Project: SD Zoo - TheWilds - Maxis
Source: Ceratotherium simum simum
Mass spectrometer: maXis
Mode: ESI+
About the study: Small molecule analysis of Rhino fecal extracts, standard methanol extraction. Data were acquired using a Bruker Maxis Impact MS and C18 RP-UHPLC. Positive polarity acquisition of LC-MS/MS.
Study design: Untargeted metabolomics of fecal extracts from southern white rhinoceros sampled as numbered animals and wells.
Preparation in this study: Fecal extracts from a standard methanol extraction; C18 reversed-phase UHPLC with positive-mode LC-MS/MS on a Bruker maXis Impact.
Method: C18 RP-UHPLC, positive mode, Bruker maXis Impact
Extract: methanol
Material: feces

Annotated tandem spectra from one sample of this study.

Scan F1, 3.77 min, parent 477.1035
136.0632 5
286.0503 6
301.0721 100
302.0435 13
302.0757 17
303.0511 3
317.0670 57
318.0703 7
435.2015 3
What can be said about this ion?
Likely formula C22H20O12 ([M+H]+, ion C22H21O12+). Class: Flavonoids.
Peak formulas, by exact mass: 317.0670 = C16H13O7+ (loss of C6H8O5); 302.0435 = C15H10O7+•; 301.0721 = C16H13O6+ (loss of C6H8O6)

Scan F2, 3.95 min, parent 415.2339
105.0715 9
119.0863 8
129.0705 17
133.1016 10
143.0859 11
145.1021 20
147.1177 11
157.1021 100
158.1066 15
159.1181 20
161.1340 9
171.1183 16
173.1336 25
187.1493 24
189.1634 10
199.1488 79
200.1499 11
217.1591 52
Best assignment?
Ion formula C21H35O8+; adduct and structure open.
Peak formulas, by exact mass: 217.1591 = C15H21O+ (loss of C6H14O7); 199.1488 = C15H19+; 187.1493 = C14H19+; 173.1336 = C13H17+; 171.1183 = C13H15+; 161.1340 = C12H17+; 159.1181 = C12H15+; 157.1021 = C12H13+; 147.1177 = C11H15+; 145.1021 = C11H13+; 143.0859 = C11H11+; 133.1016 = C10H13+; 129.0705 = C10H9+; 119.0863 = C9H11+

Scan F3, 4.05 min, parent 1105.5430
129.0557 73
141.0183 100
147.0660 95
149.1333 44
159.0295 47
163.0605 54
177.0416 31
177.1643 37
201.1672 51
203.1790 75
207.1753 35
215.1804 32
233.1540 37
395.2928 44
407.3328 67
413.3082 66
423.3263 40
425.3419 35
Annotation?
Ion formula C53H85O24+; adduct and structure open.
Peak formulas, by exact mass: 425.3419 = C29H45O2+; 423.3263 = C29H43O2+; 413.3082 = C27H41O3+; 407.3328 = C29H43O+; 233.1540 = C15H21O2+; 215.1804 = C16H23+; 207.1753 = C14H23O+; 177.1643 = C13H21+; 163.0605 = C6H11O5+; 159.0295 = C6H7O5+; 149.1333 = C11H17+; 147.0660 = C6H11O4+; 141.0183 = C6H5O4+; 129.0557 = C6H9O3+

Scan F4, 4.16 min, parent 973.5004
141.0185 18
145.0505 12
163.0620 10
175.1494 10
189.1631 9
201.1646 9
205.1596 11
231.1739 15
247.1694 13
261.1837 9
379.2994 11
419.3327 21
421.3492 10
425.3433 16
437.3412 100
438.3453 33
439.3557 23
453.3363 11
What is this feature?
Ion formula C48H77O20+; adduct and structure open.
Peak formulas, by exact mass: 453.3363 = C30H45O3+; 437.3412 = C30H45O2+; 425.3433 = C29H45O2+; 421.3492 = C30H45O+; 419.3327 = C30H43O+; 379.2994 = C27H39O+; 247.1694 = C16H23O2+; 205.1596 = C14H21O+; 201.1646 = C15H21+; 175.1494 = C13H19+; 163.0620 = C6H11O5+; 145.0505 = C6H9O4+; 141.0185 = C6H5O4+

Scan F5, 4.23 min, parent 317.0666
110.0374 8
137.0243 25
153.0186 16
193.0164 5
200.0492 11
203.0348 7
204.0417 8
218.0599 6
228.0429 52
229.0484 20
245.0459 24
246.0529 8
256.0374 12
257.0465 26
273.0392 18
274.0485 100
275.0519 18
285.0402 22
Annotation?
Ion formula C16H13O7+; adduct and structure open. Class: Flavonoids.
Peak formulas, by exact mass: 285.0402 = C15H9O6+ (loss of CH4O); 274.0485 = C14H10O6+•; 273.0392 = C14H9O6+ (loss of C2H4O); 257.0465 = C14H9O5+ (loss of C2H4O2); 256.0374 = C14H8O5+•; 245.0459 = C13H9O5+ (loss of C3H4O2); 228.0429 = C13H8O4+•; 203.0348 = C11H7O4+ (loss of C5H6O3); 153.0186 = C7H5O4+ (loss of C9H8O3); 137.0243 = C7H5O3+ (loss of C9H8O4)

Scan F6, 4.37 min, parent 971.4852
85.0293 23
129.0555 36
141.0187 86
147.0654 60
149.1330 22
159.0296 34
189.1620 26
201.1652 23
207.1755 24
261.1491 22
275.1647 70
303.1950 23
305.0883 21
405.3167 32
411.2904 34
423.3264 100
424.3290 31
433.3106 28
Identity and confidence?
Ion formula C48H75O20+; adduct and structure open.
Peak formulas, by exact mass: 433.3106 = C30H41O2+; 423.3264 = C29H43O2+; 411.2904 = C27H39O3+; 405.3167 = C29H41O+; 305.0883 = C12H17O9+; 275.1647 = C17H23O3+; 261.1491 = C16H21O3+; 207.1755 = C14H23O+; 201.1652 = C15H21+; 159.0296 = C6H7O5+; 149.1330 = C11H17+; 147.0654 = C6H11O4+; 141.0187 = C6H5O4+; 129.0555 = C6H9O3+; 85.0293 = C4H5O2+

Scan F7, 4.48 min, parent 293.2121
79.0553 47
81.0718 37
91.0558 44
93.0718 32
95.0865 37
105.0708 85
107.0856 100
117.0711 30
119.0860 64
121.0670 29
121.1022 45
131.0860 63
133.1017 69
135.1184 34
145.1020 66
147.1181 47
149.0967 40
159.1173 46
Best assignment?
Ion formula C18H29O3+; adduct and structure open.
Peak formulas, by exact mass: 159.1173 = C12H15+ (loss of C6H14O3); 149.0967 = C10H13O+ (loss of C8H16O2); 147.1181 = C11H15+ (loss of C7H14O3); 145.1020 = C11H13+ (loss of C7H16O3); 135.1184 = C10H15+ (loss of C8H14O3); 133.1017 = C10H13+ (loss of C8H16O3); 131.0860 = C10H11+ (loss of C8H18O3); 121.1022 = C9H13+ (loss of C9H16O3); 119.0860 = C9H11+ (loss of C9H18O3); 117.0711 = C9H9+ (loss of C9H20O3); 107.0856 = C8H11+ (loss of C10H18O3); 105.0708 = C8H9+ (loss of C10H20O3); 95.0865 = C7H11+ (loss of C11H18O3); 79.0553 = C6H7+

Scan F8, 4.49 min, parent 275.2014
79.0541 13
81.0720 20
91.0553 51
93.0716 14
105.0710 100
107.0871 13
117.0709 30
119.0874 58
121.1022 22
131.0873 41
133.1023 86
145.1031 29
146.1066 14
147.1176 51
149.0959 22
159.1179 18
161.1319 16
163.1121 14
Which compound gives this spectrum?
Ion formula C18H27O2+; adduct and structure open. Class: Fatty Acyls.
Peak formulas, by exact mass: 163.1121 = C11H15O+ (loss of C7H12O); 159.1179 = C12H15+ (loss of C6H12O2); 147.1176 = C11H15+ (loss of C7H12O2); 133.1023 = C10H13+ (loss of C8H14O2); 121.1022 = C9H13+ (loss of C9H14O2); 117.0709 = C9H9+ (loss of C9H18O2); 107.0871 = C8H11+ (loss of C10H16O2); 105.0710 = C8H9+ (loss of C10H18O2); 91.0553 = C7H7+ (loss of C11H20O2); 79.0541 = C6H7+ (loss of C12H20O2)

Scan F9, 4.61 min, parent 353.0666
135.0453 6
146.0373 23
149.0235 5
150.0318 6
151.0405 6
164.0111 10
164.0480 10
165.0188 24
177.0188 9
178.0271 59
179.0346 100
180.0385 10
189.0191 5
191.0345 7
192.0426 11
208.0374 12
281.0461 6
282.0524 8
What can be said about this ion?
Formula C19H12O7, ion [M+H]+. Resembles Daphnoretin (COc1cc2cc(Oc3ccc4ccc(=O)oc4c3)c(=O)oc2cc1O) but not peak for peak; possibly an isomer. Class: Coumarins and derivatives.
Peak formulas, by exact mass: 281.0461 = C16H9O5+ (loss of C3H4O2); 208.0374 = C10H8O5+•; 192.0426 = C10H8O4+•; 191.0345 = C10H7O4+ (loss of C9H6O3); 179.0346 = C9H7O4+ (loss of C10H6O3); 178.0271 = C9H6O4+•; 177.0188 = C9H5O4+ (loss of C10H8O3); 165.0188 = C8H5O4+ (loss of C11H8O3); 151.0405 = C8H7O3+; 149.0235 = C8H5O3+; 146.0373 = C9H6O2+•; 135.0453 = C8H7O2+

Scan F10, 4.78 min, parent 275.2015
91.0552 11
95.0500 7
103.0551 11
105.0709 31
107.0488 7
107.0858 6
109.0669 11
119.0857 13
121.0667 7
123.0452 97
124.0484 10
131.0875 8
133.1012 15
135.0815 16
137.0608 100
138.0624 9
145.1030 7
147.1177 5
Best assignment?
Ion formula C18H27O2+; adduct and structure open.
Peak formulas, by exact mass: 147.1177 = C11H15+ (loss of C7H12O2); 145.1030 = C11H13+ (loss of C7H14O2); 137.0608 = C8H9O2+ (loss of C10H18); 135.0815 = C9H11O+ (loss of C9H16O); 133.1012 = C10H13+ (loss of C8H14O2); 123.0452 = C7H7O2+ (loss of C11H20); 119.0857 = C9H11+ (loss of C9H16O2); 107.0858 = C8H11+ (loss of C10H16O2); 107.0488 = C7H7O+ (loss of C11H20O); 105.0709 = C8H9+ (loss of C10H18O2); 103.0551 = C8H7+ (loss of C10H20O2); 95.0500 = C6H7O+ (loss of C12H20O); 91.0552 = C7H7+ (loss of C11H20O2)

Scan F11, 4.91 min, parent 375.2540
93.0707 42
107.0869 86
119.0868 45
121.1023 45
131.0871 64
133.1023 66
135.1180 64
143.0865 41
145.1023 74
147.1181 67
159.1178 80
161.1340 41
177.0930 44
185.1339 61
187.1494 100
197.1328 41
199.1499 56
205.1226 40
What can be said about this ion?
Level 3: C23H34O4 | [M+H]+ | Digitoxigenin or isomer | C1OC(=O)C=C1C1CCC2(O)C3CCC4CC(O)CCC4(C)C3CCC12C. (Lipids and lipid-like molecules > Steroids and steroid derivatives).
Peak formulas, by exact mass: 205.1226 = C13H17O2+ (loss of C10H18O2); 199.1499 = C15H19+ (loss of C8H16O4); 197.1328 = C15H17+ (loss of C8H18O4); 187.1494 = C14H19+ (loss of C9H16O4); 185.1339 = C14H17+ (loss of C9H18O4); 177.0930 = C11H13O2+ (loss of C12H22O2); 161.1340 = C12H17+; 159.1178 = C12H15+; 147.1181 = C11H15+; 145.1023 = C11H13+; 143.0865 = C11H11+; 135.1180 = C10H15+; 133.1023 = C10H13+; 131.0871 = C10H11+; 121.1023 = C9H13+; 119.0868 = C9H11+; 107.0869 = C8H11+

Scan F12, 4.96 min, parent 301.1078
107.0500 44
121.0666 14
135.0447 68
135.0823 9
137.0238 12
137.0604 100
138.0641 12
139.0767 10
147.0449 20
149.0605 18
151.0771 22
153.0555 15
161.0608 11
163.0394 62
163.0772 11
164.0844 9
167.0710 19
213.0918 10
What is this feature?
Likely formula C17H16O5 ([M+H]+, ion C17H17O5+). Class: Isoflavonoids.
Peak formulas, by exact mass: 213.0918 = C14H13O2+ (loss of C3H4O3); 167.0710 = C9H11O3+ (loss of C8H6O2); 163.0772 = C10H11O2+ (loss of C7H6O3); 163.0394 = C9H7O3+ (loss of C8H10O2); 161.0608 = C10H9O2+ (loss of C7H8O3); 153.0555 = C8H9O3+ (loss of C9H8O2); 151.0771 = C9H11O2+ (loss of C8H6O3); 149.0605 = C9H9O2+ (loss of C8H8O3); 147.0449 = C9H7O2+ (loss of C8H10O3); 139.0767 = C8H11O2+ (loss of C9H6O3); 137.0604 = C8H9O2+ (loss of C9H8O3); 137.0238 = C7H5O3+ (loss of C10H12O2); 135.0447 = C8H7O2+ (loss of C9H10O3); 107.0500 = C7H7O+ (loss of C10H10O4)
Structure candidates for C17H16O5 [M+H]+, most likely first: COc1ccc(C2COc3cc(O)ccc3C2=O)c(OC)c1 10%; not listed 90%

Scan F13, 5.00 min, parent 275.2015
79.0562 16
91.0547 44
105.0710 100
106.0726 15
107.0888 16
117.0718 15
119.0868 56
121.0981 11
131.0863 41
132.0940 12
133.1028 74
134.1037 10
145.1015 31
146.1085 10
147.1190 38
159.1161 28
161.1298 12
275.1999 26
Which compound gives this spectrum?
Ion formula C18H27O2+; adduct and structure open. Class: Fatty Acyls.
Peak formulas, by exact mass: 275.1999 = C18H27O2+ (precursor); 145.1015 = C11H13+ (loss of C7H14O2); 133.1028 = C10H13+ (loss of C8H14O2); 132.0940 = C10H12+•; 131.0863 = C10H11+ (loss of C8H16O2); 119.0868 = C9H11+ (loss of C9H16O2); 105.0710 = C8H9+ (loss of C10H18O2); 91.0547 = C7H7+ (loss of C11H20O2)

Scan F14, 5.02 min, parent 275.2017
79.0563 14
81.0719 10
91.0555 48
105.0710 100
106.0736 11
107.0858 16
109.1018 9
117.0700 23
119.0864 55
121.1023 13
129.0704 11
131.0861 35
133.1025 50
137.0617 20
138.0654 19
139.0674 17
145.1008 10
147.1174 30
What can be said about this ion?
Ion formula C18H27O2+; adduct and structure open. Class: Fatty Acyls.
Peak formulas, by exact mass: 147.1174 = C11H15+ (loss of C7H12O2); 133.1025 = C10H13+ (loss of C8H14O2); 131.0861 = C10H11+ (loss of C8H16O2); 129.0704 = C10H9+ (loss of C8H18O2); 121.1023 = C9H13+ (loss of C9H14O2); 119.0864 = C9H11+ (loss of C9H16O2); 117.0700 = C9H9+ (loss of C9H18O2); 109.1018 = C8H13+ (loss of C10H14O2); 107.0858 = C8H11+ (loss of C10H16O2); 105.0710 = C8H9+ (loss of C10H18O2); 91.0555 = C7H7+ (loss of C11H20O2)

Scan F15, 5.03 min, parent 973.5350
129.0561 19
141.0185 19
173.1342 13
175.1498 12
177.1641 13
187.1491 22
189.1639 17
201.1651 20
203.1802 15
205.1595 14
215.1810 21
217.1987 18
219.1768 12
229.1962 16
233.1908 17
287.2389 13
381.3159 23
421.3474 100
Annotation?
Ion formula C49H81O19+; adduct and structure open.
Peak formulas, by exact mass: 421.3474 = C30H45O+; 381.3159 = C27H41O+; 287.2389 = C20H31O+; 233.1908 = C16H25O+; 229.1962 = C17H25+; 219.1768 = C15H23O+; 215.1810 = C16H23+; 205.1595 = C14H21O+; 203.1802 = C15H23+; 201.1651 = C15H21+; 189.1639 = C14H21+; 187.1491 = C14H19+; 177.1641 = C13H21+; 175.1498 = C13H19+; 173.1342 = C13H17+; 141.0185 = C6H5O4+; 129.0561 = C6H9O3+

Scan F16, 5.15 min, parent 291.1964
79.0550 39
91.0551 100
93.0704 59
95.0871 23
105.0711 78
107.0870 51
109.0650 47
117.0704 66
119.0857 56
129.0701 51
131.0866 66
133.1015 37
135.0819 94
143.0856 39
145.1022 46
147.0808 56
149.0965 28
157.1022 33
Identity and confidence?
Ion formula C18H27O3+; adduct and structure open.
Peak formulas, by exact mass: 157.1022 = C12H13+ (loss of C6H14O3); 149.0965 = C10H13O+ (loss of C8H14O2); 147.0808 = C10H11O+ (loss of C8H16O2); 145.1022 = C11H13+ (loss of C7H14O3); 143.0856 = C11H11+ (loss of C7H16O3); 135.0819 = C9H11O+ (loss of C9H16O2); 133.1015 = C10H13+ (loss of C8H14O3); 131.0866 = C10H11+ (loss of C8H16O3); 129.0701 = C10H9+ (loss of C8H18O3); 119.0857 = C9H11+ (loss of C9H16O3); 117.0704 = C9H9+ (loss of C9H18O3); 109.0650 = C7H9O+ (loss of C11H18O2); 107.0870 = C8H11+ (loss of C10H16O3); 105.0711 = C8H9+ (loss of C10H18O3); 93.0704 = C7H9+ (loss of C11H18O3); 91.0551 = C7H7+; 79.0550 = C6H7+
Structure candidates for C18H26O3 [M+H]+, most likely first: CCC=CC=C1C(=O)C=CC1CCCCCCCC(=O)O 22%; not listed 78%

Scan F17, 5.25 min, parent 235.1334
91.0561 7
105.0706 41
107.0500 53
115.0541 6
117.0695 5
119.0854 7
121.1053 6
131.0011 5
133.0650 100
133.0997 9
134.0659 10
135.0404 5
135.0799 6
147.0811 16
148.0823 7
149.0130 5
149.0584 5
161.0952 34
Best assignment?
Ion formula C14H19O3+; adduct and structure open.
Peak formulas, by exact mass: 147.0811 = C10H11O+ (loss of C4H8O2); 133.0650 = C9H9O+ (loss of C5H10O2); 119.0854 = C9H11+ (loss of C5H8O3); 117.0695 = C9H9+ (loss of C5H10O3); 115.0541 = C9H7+ (loss of C5H12O3); 107.0500 = C7H7O+ (loss of C7H12O2); 105.0706 = C8H9+ (loss of C6H10O3)

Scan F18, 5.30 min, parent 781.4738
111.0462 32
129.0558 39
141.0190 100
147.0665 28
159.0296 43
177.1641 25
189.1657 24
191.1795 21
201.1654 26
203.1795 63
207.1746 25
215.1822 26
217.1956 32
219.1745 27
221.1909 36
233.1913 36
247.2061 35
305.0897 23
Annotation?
Ion formula C42H69O13+; adduct and structure open.
Peak formulas, by exact mass: 305.0897 = C12H17O9+; 247.2061 = C17H27O+; 233.1913 = C16H25O+; 221.1909 = C15H25O+; 219.1745 = C15H23O+; 217.1956 = C16H25+; 207.1746 = C14H23O+; 203.1795 = C15H23+; 201.1654 = C15H21+; 191.1795 = C14H23+; 189.1657 = C14H21+; 177.1641 = C13H21+; 159.0296 = C6H7O5+; 147.0665 = C6H11O4+; 141.0190 = C6H5O4+; 129.0558 = C6H9O3+

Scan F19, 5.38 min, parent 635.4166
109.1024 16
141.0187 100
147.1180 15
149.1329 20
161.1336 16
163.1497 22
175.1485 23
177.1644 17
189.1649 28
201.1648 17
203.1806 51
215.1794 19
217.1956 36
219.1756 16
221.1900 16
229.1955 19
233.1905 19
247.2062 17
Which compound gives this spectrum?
Ion formula C36H59O9+; adduct and structure open.
Peak formulas, by exact mass: 247.2062 = C17H27O+; 233.1905 = C16H25O+; 229.1955 = C17H25+; 221.1900 = C15H25O+; 219.1756 = C15H23O+; 217.1956 = C16H25+; 215.1794 = C16H23+; 203.1806 = C15H23+; 201.1648 = C15H21+; 189.1649 = C14H21+; 177.1644 = C13H21+; 175.1485 = C13H19+; 163.1497 = C12H19+; 161.1336 = C12H17+; 149.1329 = C11H17+; 147.1180 = C11H15+; 141.0187 = C6H5O4+; 109.1024 = C8H13+

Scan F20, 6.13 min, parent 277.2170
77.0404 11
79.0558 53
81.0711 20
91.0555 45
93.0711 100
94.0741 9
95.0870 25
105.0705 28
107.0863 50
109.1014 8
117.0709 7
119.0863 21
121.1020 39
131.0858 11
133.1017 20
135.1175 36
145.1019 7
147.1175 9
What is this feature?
Ion formula C18H29O2+; adduct and structure open. Class: Fatty Acyls.
Peak formulas, by exact mass: 147.1175 = C11H15+ (loss of C7H14O2); 145.1019 = C11H13+ (loss of C7H16O2); 135.1175 = C10H15+ (loss of C8H14O2); 133.1017 = C10H13+ (loss of C8H16O2); 131.0858 = C10H11+ (loss of C8H18O2); 121.1020 = C9H13+ (loss of C9H16O2); 119.0863 = C9H11+ (loss of C9H18O2); 117.0709 = C9H9+ (loss of C9H20O2); 109.1014 = C8H13+ (loss of C10H16O2); 107.0863 = C8H11+ (loss of C10H18O2); 105.0705 = C8H9+ (loss of C10H20O2); 95.0870 = C7H11+ (loss of C11H18O2); 93.0711 = C7H9+ (loss of C11H20O2); 91.0555 = C7H7+ (loss of C11H22O2); 81.0711 = C6H9+ (loss of C12H20O2)

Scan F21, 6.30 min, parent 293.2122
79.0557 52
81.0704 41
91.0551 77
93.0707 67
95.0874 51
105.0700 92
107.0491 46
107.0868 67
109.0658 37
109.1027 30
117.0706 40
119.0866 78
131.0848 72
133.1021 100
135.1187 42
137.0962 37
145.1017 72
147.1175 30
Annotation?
Ion formula C18H29O3+; adduct and structure open.
Peak formulas, by exact mass: 147.1175 = C11H15+ (loss of C7H14O3); 145.1017 = C11H13+ (loss of C7H16O3); 137.0962 = C9H13O+ (loss of C9H16O2); 133.1021 = C10H13+ (loss of C8H16O3); 119.0866 = C9H11+ (loss of C9H18O3); 117.0706 = C9H9+ (loss of C9H20O3); 109.1027 = C8H13+ (loss of C10H16O3); 109.0658 = C7H9O+ (loss of C11H20O2); 107.0868 = C8H11+ (loss of C10H18O3); 107.0491 = C7H7O+ (loss of C11H22O2); 105.0700 = C8H9+ (loss of C10H20O3); 93.0707 = C7H9+; 91.0551 = C7H7+; 81.0704 = C6H9+; 79.0557 = C6H7+

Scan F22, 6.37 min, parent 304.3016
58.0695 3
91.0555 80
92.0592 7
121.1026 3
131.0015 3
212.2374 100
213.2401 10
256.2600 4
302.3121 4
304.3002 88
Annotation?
Benzododecinium, CCCCCCCCCCCC[N+](C)(C)Cc1ccccc1 or a close isomer (C21H38N, [M]+). Class: Benzene and substituted derivatives.
Peak formulas, by exact mass: 304.3002 = C21H38N+ (precursor); 212.2374 = C14H30N+ (loss of C7H8); 91.0555 = C7H7+
Structure candidates for C21H38N [M]+, most likely first: Benzododecinium, CCCCCCCCCCCC[N+](C)(C)Cc1ccccc1 96%; not listed 4%

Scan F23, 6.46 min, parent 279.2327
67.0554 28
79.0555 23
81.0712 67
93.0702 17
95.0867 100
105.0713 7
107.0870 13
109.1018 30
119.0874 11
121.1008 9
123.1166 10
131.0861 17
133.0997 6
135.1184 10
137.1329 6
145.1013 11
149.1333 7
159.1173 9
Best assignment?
Ion formula C18H31O2+; adduct and structure open. Class: Fatty Acyls.
Peak formulas, by exact mass: 149.1333 = C11H17+ (loss of C7H14O2); 145.1013 = C11H13+ (loss of C7H18O2); 137.1329 = C10H17+ (loss of C8H14O2); 135.1184 = C10H15+ (loss of C8H16O2); 131.0861 = C10H11+ (loss of C8H20O2); 123.1166 = C9H15+ (loss of C9H16O2); 109.1018 = C8H13+ (loss of C10H18O2); 107.0870 = C8H11+ (loss of C10H20O2); 105.0713 = C8H9+ (loss of C10H22O2); 95.0867 = C7H11+ (loss of C11H20O2); 93.0702 = C7H9+ (loss of C11H22O2); 81.0712 = C6H9+ (loss of C12H22O2); 79.0555 = C6H7+; 67.0554 = C5H7+
